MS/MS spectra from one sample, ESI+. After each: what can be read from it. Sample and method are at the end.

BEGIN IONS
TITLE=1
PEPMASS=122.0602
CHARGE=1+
122.0602 80 C7H8NO+ (precursor)
105.0703 12
105.0339 100 C7H5O+
97.0080 35
95.0497 10 C6H7O+
88.0237 16
79.0548 62 C6H7+
79.0185 33 C5H3O+
78.9977 5
70.0132 6
END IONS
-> Composition C7H8NO+; not identified further. Likely class: Benzene and substituted derivatives. Observed at 0.8 min.

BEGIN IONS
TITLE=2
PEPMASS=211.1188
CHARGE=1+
211.1189 100 C9H15N4O2+ (precursor)
183.1491 7
165.1135 14 C8H13N4+
139.0978 22 C6H11N4+
138.1277 5
122.0714 22 C6H8N3+
98.0605 8 C5H8NO+
86.0969 19 C5H12N+
81.0453 21 C4H5N2+
70.0658 19 C4H8N+
END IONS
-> Likely formula C9H14N4O2 ([M+H]+, ion C9H15N4O2+). Observed at 1.7 min.
Ranked candidates for C9H14N4O2 [M+H]+: Cc1ncc(CNC(=O)C(C)O)c(N)n1 (in silico) 0.09; Cc1ncc(CN(C=O)CCO)c(N)n1 0.04; something else 0.87

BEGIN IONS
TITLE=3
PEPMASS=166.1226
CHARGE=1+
166.1218 16 C10H16NO+ (precursor)
148.0757 10
124.0870 4
123.0680 3
121.0650 100 C8H9O+
120.0810 5 C8H10N+
103.0546 3
96.0641 2
93.0704 6 C7H9+
91.0547 2
END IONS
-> Composition C10H16NO+; not identified further. Observed at 2.4 min.

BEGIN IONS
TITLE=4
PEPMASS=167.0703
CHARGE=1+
167.0703 86 C9H11O3+ (precursor)
149.0598 100 C9H9O2+
143.9664 19
125.0599 16 C7H9O2+
121.1013 17
121.0650 37 C8H9O+
109.1016 21
107.0860 39
93.0704 20 C7H9+
84.9603 40
END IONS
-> Composition C9H11O3+; not identified further. Observed at 0.6 min.

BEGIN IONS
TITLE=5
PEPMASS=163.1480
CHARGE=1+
163.1481 100 C12H19+ (precursor)
139.9822 34
121.1014 24 C9H13+
116.9664 30
107.0859 71 C8H11+
95.0860 41 C7H11+
93.0704 29 C7H9+
84.9603 12
81.0705 42 C6H9+
79.0548 17 C6H7+
END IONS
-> Composition C12H19+; not identified further. Observed at 0.7 min.

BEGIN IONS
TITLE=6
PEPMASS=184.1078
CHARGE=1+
184.1093 25 C8H14N3O2+ (precursor)
166.0977 100 C8H12N3O+
139.0865 11 C7H11N2O+
138.0551 8 C7H8NO2+
125.0711 32 C6H9N2O+
124.0870 21 C6H10N3+
107.0607 37 C6H7N2+
95.0609 12 C5H7N2+
81.0454 26 C4H5N2+
70.0659 7 C4H8N+
END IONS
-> Likely formula C8H13N3O2 ([M+H]+, ion C8H14N3O2+). Observed at 1.0 min.
Ranked candidates for C8H13N3O2 [M+H]+: N-[(2S)-1-hydroxy-3-(1H-imidazol-5-yl)propan-2-yl]acetamide, CC(=O)NC(CO)Cc1c[nH]cn1 (in silico) 0.21; something else 0.79

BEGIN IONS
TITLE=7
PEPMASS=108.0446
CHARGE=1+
108.0446 100 C6H6NO+ (precursor)
96.0447 1
81.0340 4 C5H5O+
80.0500 26 C5H6N+
79.0184 1
END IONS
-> Composition C6H6NO+; not identified further. Observed at 1.1 min.

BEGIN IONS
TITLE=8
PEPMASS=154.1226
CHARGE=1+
154.1225 100 C9H16NO+ (precursor)
137.0961 33 C9H13O+
135.9454 14
125.9612 12
109.1015 93 C8H13+
98.0605 33 C5H8NO+
95.0860 44 C7H11+
95.0496 14 C6H7O+
86.0970 16 C5H12N+
81.0341 13 C5H5O+
END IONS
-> Composition C9H16NO+; not identified further. Observed at 0.7 min.

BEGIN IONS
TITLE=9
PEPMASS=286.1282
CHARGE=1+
286.1284 79 C13H20NO6+ (precursor)
268.1180 1
254.1022 14 C12H16NO5+
127.0391 4
110.0604 100 C6H8NO+
99.0443 1
97.0289 13 C5H5O2+
85.0654 1
71.0499 2
END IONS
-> Likely formula C13H19NO6 ([M+H]+, ion C13H20NO6+). Observed at 2.0 min.
Ranked candidates for C13H19NO6 [M+H]+: COC1C(CO)OC(Oc2ccc(N)cc2)C(O)C1O 0.05; 2-(4-aminophenoxy)-6-(methoxymethyl)oxane-3,4,5-triol, COCC1OC(Oc2ccc(N)cc2)C(O)C(O)C1O 0.04; COC1C(O)C(CO)OC(Oc2ccc(N)cc2)C1O 0.04; something else 0.87

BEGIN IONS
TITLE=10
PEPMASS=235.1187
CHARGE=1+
235.1191 100 C11H15N4O2+ (precursor)
217.1090 2 C11H13N4O+
207.1240 5 C10H15N4O+
166.0611 6 C7H8N3O2+
162.1026 10 C9H12N3+
138.0662 2 C6H8N3O+
110.0716 45 C5H8N3+
83.0609 2 C4H7N2+
82.0531 5
70.0658 15 C4H8N+
END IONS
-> Composition C11H15N4O2+; not identified further. Likely class: Carboxylic acids and derivatives. Observed at 1.3 min.

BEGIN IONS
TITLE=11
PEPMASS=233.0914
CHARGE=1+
233.0911 56 C12H13N2O3+ (precursor)
215.0815 100 C12H11N2O2+
212.9513 33
194.9405 40
187.0866 70 C11H11N2O+
184.9563 22
121.0403 18 C6H5N2O+
95.0499 27 C6H7O+
86.0971 22
70.0658 62 C4H8N+
END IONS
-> Composition C12H13N2O3+; not identified further. Observed at 1.8 min.

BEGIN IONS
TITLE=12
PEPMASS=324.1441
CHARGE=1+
324.1443 61 C16H22NO6+ (precursor)
306.1334 100 C16H20NO5+
278.1386 19 C15H20NO4+
246.1122 5 C14H16NO3+
202.1227 7 C13H16NO+
200.1069 7 C13H14NO+
163.0997 3
162.0911 5 C10H12NO+
134.0964 7 C9H12N+
127.0391 3
END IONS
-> Composition C16H22NO6+; not identified further. Observed at 2.4 min.

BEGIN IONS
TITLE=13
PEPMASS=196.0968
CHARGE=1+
180.1017 37
180.0645 14
162.0913 82
153.0742 22
136.0758 12 C8H10NO+
134.0600 12 C8H8NO+
127.0391 13 C6H7O3+
121.0650 100 C8H9O+
81.0341 27 C5H5O+
72.0814 14 C4H10N+
END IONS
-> Composition C10H14NO3+; not identified further. Observed at 1.8 min.

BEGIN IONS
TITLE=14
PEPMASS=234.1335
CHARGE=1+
234.1333 22 C10H20NO5+ (precursor)
198.1124 6 C10H16NO3+
188.1280 100 C9H18NO3+
174.1124 10 C8H16NO3+
170.1174 8 C9H16NO2+
132.1019 19 C6H14NO2+
128.1071 26 C7H14NO+
98.0968 7 C6H12N+
96.0448 6 C5H6NO+
86.0969 32 C5H12N+
END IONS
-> Likely formula C10H19NO5 ([M+H]+, ion C10H20NO5+). Likely class: Carboxylic acids and derivatives. Observed at 2.0 min.
Ranked candidates for C10H19NO5 [M+H]+: CC(C)CC(NCC(O)CC(=O)O)C(=O)O (in silico) 0.16; CC(C)CC(NCCC(O)C(=O)O)C(=O)O 0.11; something else 0.73

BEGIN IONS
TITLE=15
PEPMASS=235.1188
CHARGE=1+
235.1187 100 C11H15N4O2+ (precursor)
217.1084 3 C11H13N4O+
207.1239 5 C10H15N4O+
166.0610 6 C7H8N3O2+
162.1024 9 C9H12N3+
138.0661 2 C6H8N3O+
110.0715 47 C5H8N3+
83.0609 2 C4H7N2+
82.0531 5
70.0658 15 C4H8N+
END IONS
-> Composition C11H15N4O2+; not identified further. Likely class: Carboxylic acids and derivatives. Observed at 1.7 min.

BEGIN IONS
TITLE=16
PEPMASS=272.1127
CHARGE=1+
272.1128 100 C12H18NO6+ (precursor)
254.1383 3
254.1022 14 C12H16NO5+
211.9639 2
193.9537 5
149.9636 2
110.0604 84 C6H8NO+
97.0289 12 C5H5O2+
88.9530 2
71.0499 2
END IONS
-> Likely formula C12H17NO6 ([M+H]+, ion C12H18NO6+). Observed at 1.7 min.
Ranked candidates for C12H17NO6 [M+H]+: P-aminophenyl-alpha-galactopyranoside, Nc1ccc(OC2OC(CO)C(O)C(O)C2O)cc1 0.12; something else 0.88

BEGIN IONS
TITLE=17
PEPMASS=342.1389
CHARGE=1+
163.0602 8 C6H11O5+
145.0496 55 C6H9O4+
127.0391 36 C6H7O3+
121.0288 6 C7H5O2+
109.0289 5 C6H5O2+
99.0444 5 C5H7O2+
97.0288 22 C5H5O2+
91.0396 4 C3H7O3+
85.0290 100 C4H5O2+
81.0340 4 C5H5O+
END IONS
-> Likely formula C12H20O10 ([M+NH4]+, ion C12H24NO10+). Observed at 1.7 min.
Ranked candidates for C12H20O10 [M+NH4]+: bis-fructose 2',1:2,1'-dianhydride, OCC1OC2(COC3(CO2)OC(CO)C(O)C3O)C(O)C1O 0.11; OCC1OC(O)C(O)C(O)C1OC1OC2COC(C2O)C1O 0.10; OCC1OC2OCC3(OCC(O)C(O)C3O)OC2C(O)C1O 0.10; OCC1OC2OC3C(OC(CO)C(O)C3O)OC2C(O)C1O 0.10; OCC1OC2OCC3(OC(CO)C(O)C3O)OC2C(O)C1O 0.09; something else 0.50

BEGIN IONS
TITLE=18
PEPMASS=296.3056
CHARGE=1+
296.3059 100 C18H38N3+ (precursor)
222.9857 2
183.1855 12 C11H23N2+
159.9668 2
158.9643 2
140.1434 70 C9H18N+
116.9492 1
90.9772 7
84.0816 2
END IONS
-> Composition C18H38N3+; not identified further. Observed at 0.9 min.

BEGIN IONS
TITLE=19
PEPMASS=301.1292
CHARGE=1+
301.1292 100 C15H17N4O3+ (precursor)
284.1028 7 C15H14N3O3+
273.1344 13 C14H17N4O2+
228.1131 26 C13H14N3O+
166.0610 12 C7H8N3O2+
146.0600 3 C9H8NO+
136.0758 22 C8H10NO+
110.0716 86 C5H8N3+
83.0609 7 C4H7N2+
82.0532 8
END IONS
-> Likely formula C15H16N4O3 ([M+H]+, ion C15H17N4O3+). Likely class: Carboxylic acids and derivatives. Observed at 2.2 min.
Ranked candidates: O=C1NC(Cc2cnc[nH]2)C(=O)NC1Cc1ccc(O)cc1 as [M+H]+ (in silico) 0.19; YH dipeptide, NC(Cc1ccc(O)cc1)C(=O)NC(Cc1cnc[nH]1)C(=O)O as [M+H-H2O]+ 0.05; something else 0.76

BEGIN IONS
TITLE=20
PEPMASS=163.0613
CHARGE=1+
163.0616 70 C7H7N4O+ (precursor)
139.9821 10
136.0505 100 C6H6N3O+
135.0552 9
120.0558 100 C6H6N3+
107.0859 18
95.0860 12
93.0703 8
84.9602 12
81.0704 11
END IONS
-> Likely formula C7H6N4O ([M+H]+, ion C7H7N4O+). Observed at 2.2 min.

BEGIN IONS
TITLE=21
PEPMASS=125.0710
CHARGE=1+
125.0711 8 C6H9N2O+ (precursor)
108.0447 20 C6H6NO+
107.0607 100 C6H7N2+
80.0500 5 C5H6N+
END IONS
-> Composition C6H9N2O+; not identified further. Possibly formed in the source. Observed at 1.1 min.

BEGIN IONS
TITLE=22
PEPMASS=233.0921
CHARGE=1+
233.0914 63 C12H13N2O3+ (precursor)
215.0815 100 C12H11N2O2+
212.9509 25
194.9404 31
188.0702 21 C11H10NO2+
187.0865 88 C11H11N2O+
126.0551 33 C6H8NO2+
121.0397 25 C6H5N2O+
108.0448 14 C6H6NO+
95.0496 35 C6H7O+
END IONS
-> Composition C12H13N2O3+; not identified further. Observed at 2.3 min.

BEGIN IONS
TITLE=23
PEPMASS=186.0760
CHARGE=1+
186.0761 58 C8H12NO4+ (precursor)
168.1019 5
168.0654 26 C8H10NO3+
150.0550 24 C8H8NO2+
138.0550 42 C7H8NO2+
126.0915 5
122.0602 100 C7H8NO+
114.0552 6
109.0525 7
70.0658 6
END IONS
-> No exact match. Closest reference: a known compound, OCC(O)CNc1ccc(O)cc1 ([M+H]+ 184.0968), shifted by +1.9793 (+O -CH2). So [M+H]+ of C8H11NO4. The scaffold is a hypothesis. Observed at 1.0 min.

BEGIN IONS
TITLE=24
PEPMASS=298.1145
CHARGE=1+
298.1143 86 C11H16N5O5+ (precursor)
280.1036 25 C11H14N5O4+
279.9439 1
237.9087 2
136.0618 100 C5H6N5+
97.0287 5 C5H5O2+
END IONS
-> Composition C11H16N5O5+; not identified further. Observed at 1.6 min.

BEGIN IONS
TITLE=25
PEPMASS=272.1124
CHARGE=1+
272.1126 74 C12H18NO6+ (precursor)
254.1383 1
240.0863 7 C11H14NO5+
127.0390 5 C6H7O3+
110.0603 5 C6H8NO+
99.0444 2
97.0288 18 C5H5O2+
96.0448 100 C5H6NO+
85.0653 1
71.0498 3
END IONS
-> Composition C12H18NO6+; not identified further. Likely class: Organooxygen compounds. Observed at 1.2 min.

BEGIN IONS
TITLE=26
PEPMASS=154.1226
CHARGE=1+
154.1226 100 C9H16NO+ (precursor)
137.0961 36 C9H13O+
136.0757 75
130.9820 54
116.9665 16
113.0348 13
109.1015 85 C8H13+
98.0605 31 C5H8NO+
95.0860 43 C7H11+
86.0970 16 C5H12N+
END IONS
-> Composition C9H16NO+; not identified further. Observed at 1.6 min.

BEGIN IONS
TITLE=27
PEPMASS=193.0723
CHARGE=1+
193.0722 100 C8H9N4O2+ (precursor)
176.0454 11 C8H6N3O2+
175.0867 17
165.0771 7 C7H9N4O+
154.0612 6 C6H8N3O2+
146.0603 6
122.0715 19 C6H8N3+
120.0560 4 C6H6N3+
108.0560 72 C5H6N3+
81.0452 8 C4H5N2+
END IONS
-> Likely formula C8H8N4O2 ([M+H]+, ion C8H9N4O2+). Observed at 2.5 min.

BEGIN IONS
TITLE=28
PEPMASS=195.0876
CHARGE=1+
195.0880 100 C8H11N4O2+ (precursor)
178.0610 24 C8H8N3O2+
167.0928 58 C7H11N4O+
150.0662 33 C7H8N3O+
149.0709 28
149.0123 23
122.0715 67 C6H8N3+
110.0716 55 C5H8N3+
109.9589 19
82.0531 21
END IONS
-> Likely formula C8H10N4O2 ([M+H]+, ion C8H11N4O2+). Observed at 1.0 min.
Ranked candidates for C8H10N4O2 [M+H]+: Cyclo(-Gly-His), O=C1CNC(=O)C(Cc2cnc[nH]2)N1 0.10; something else 0.90

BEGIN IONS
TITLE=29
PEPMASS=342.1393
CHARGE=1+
324.1449 23
162.0763 10 C6H12NO4+
145.0495 58 C6H9O4+
136.0619 32
127.0391 58 C6H7O3+
123.0443 26 C7H7O2+
121.0286 44 C7H5O2+
97.0289 44 C5H5O2+
85.0290 100 C4H5O2+
70.0659 8
END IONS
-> Likely formula C12H20O10 ([M+NH4]+, ion C12H24NO10+). Observed at 1.2 min.
Ranked candidates for C12H20O10 [M+NH4]+: bis-fructose 2',1:2,1'-dianhydride, OCC1OC2(COC3(CO2)OC(CO)C(O)C3O)C(O)C1O 0.11; OCC1OC(O)C(O)C(O)C1OC1OC2COC(C2O)C1O 0.10; OCC1OC2OCC3(OCC(O)C(O)C3O)OC2C(O)C1O 0.10; OCC1OC2OC3C(OC(CO)C(O)C3O)OC2C(O)C1O 0.10; OCC1OC2OCC3(OC(CO)C(O)C3O)OC2C(O)C1O 0.09; something else 0.50

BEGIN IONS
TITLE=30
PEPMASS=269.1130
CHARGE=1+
269.1131 78 C12H17N2O5+ (precursor)
254.1772 3
129.0548 4
123.0555 100 C6H7N2O+
111.0444 2
106.0291 6 C6H4NO+
83.0497 11 C5H7O+
81.0341 3
80.0501 2
71.0499 4
END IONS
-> Likely formula C12H17N2O5 ([M]+, ion C12H17N2O5+). Observed at 1.0 min.
Ranked candidates for C12H17N2O5 [M]+: NC(=O)c1ccc[n+](C2COC(CO)C(O)C2O)c1 0.23; NC(=O)c1ccc[n+](CC2OC(CO)C(O)C2O)c1 (in silico) 0.06; something else 0.71

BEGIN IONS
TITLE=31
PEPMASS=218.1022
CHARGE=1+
218.1023 100 C9H16NO5+ (precursor)
200.0918 47 C9H14NO4+
182.0813 11 C9H12NO3+
154.0863 7 C8H12NO2+
128.0708 5 C6H10NO2+
126.0915 5 C7H12NO+
124.0759 5 C7H10NO+
108.0812 7 C7H10N+
94.0656 6 C6H8N+
74.0607 16 C3H8NO+
END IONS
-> Likely formula C9H15NO5 ([M+H]+, ion C9H16NO5+). Observed at 1.0 min.

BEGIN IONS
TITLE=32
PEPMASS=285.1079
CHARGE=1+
285.1081 67 C12H17N2O6+ (precursor)
267.0970 4
174.0226 2
127.0394 3
123.0555 100 C6H7N2O+
106.0291 6 C6H4NO+
99.0446 2
97.0289 17 C5H5O2+
80.0501 2
71.0499 2
END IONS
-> Likely formula C12H17N2O6 ([M]+, ion C12H17N2O6+). Likely class: Organooxygen compounds. Observed at 1.0 min.
Ranked candidates for C12H17N2O6 [M]+: NC(=O)c1ccc[n+](C2OC(CO)C(O)C(O)C2O)c1 (in silico) 0.13; NC(=O)c1ccc[n+](CC2OC(O)C(O)C(O)C2O)c1 (in silico) 0.06; something else 0.81

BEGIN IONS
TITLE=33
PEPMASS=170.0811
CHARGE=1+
170.0811 22 C8H12NO3+ (precursor)
152.0705 100 C8H10NO2+
138.0551 2
134.0600 55 C8H8NO+
124.0758 4
122.0602 3
106.0654 2
END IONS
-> C8H11NO3, seen as [M+H]+; assigned to pyridoxine, Cc1ncc(CO)c(CO)c1O. Likely class: Pyridines and derivatives. Observed at 1.3 min.
Ranked candidates for C8H11NO3 [M+H]+: pyridoxine, Cc1ncc(CO)c(CO)c1O 0.90; something else 0.10

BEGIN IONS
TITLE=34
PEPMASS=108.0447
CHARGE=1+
108.0447 100 C6H6NO+ (precursor)
96.0448 3
89.9403 1
86.0039 1
81.0340 10 C5H5O+
80.0500 61 C5H6N+
79.0183 1
72.9377 1
71.9299 2
END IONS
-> Composition C6H6NO+; not identified further. Observed at 1.9 min.

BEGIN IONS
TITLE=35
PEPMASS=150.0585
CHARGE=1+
150.0562 15
133.0319 74 C5H9O2S+
125.9612 3
122.0194 3
104.0533 100 C4H10NS+
102.0554 28 C4H8NO2+
87.0269 14 C4H7S+
85.0290 3 C4H5O2+
74.0607 9 C3H8NO+
74.0243 6 C2H4NO2+
END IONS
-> Tentative: Methionine (C5H11NO2S, [M+H]+), O=C(O)C(N)CCSC, or a close isomer. Belongs to Carboxylic acids and derivatives. Observed at 1.7 min.

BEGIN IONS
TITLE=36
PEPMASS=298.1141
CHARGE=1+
298.1138 67 C11H16N5O5+ (precursor)
280.1035 15 C11H14N5O4+
136.0617 100 C5H6N5+
97.0288 8 C5H5O2+
81.0341 1
END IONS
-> Composition C11H16N5O5+; not identified further. Observed at 1.1 min.

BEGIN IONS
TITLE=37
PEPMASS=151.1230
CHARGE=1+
151.1229 100 C9H15N2+ (precursor)
134.0965 15 C9H12N+
133.0760 24
123.0556 4
120.0810 31 C8H10N+
109.0763 7 C6H9N2+
108.0811 62 C7H10N+
94.0656 45 C6H8N+
82.0657 5 C5H8N+
70.0658 7 C4H8N+
END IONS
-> Composition C9H15N2+; not identified further. Observed at 2.2 min.

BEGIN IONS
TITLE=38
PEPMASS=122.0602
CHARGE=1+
122.0603 100 C7H8NO+ (precursor)
105.0339 6 C7H5O+
104.0578 8
95.0496 10 C6H7O+
94.0736 7
94.0656 19 C6H8N+
92.0580 6
82.0293 6 C4H4NO+
81.0340 6 C5H5O+
79.0548 4 C6H7+
END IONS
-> Composition C7H8NO+; not identified further. Observed at 1.7 min.

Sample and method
Instrument: Q Exactive
Extract: methanol
Run type: medium control
Medium: YMS
Title: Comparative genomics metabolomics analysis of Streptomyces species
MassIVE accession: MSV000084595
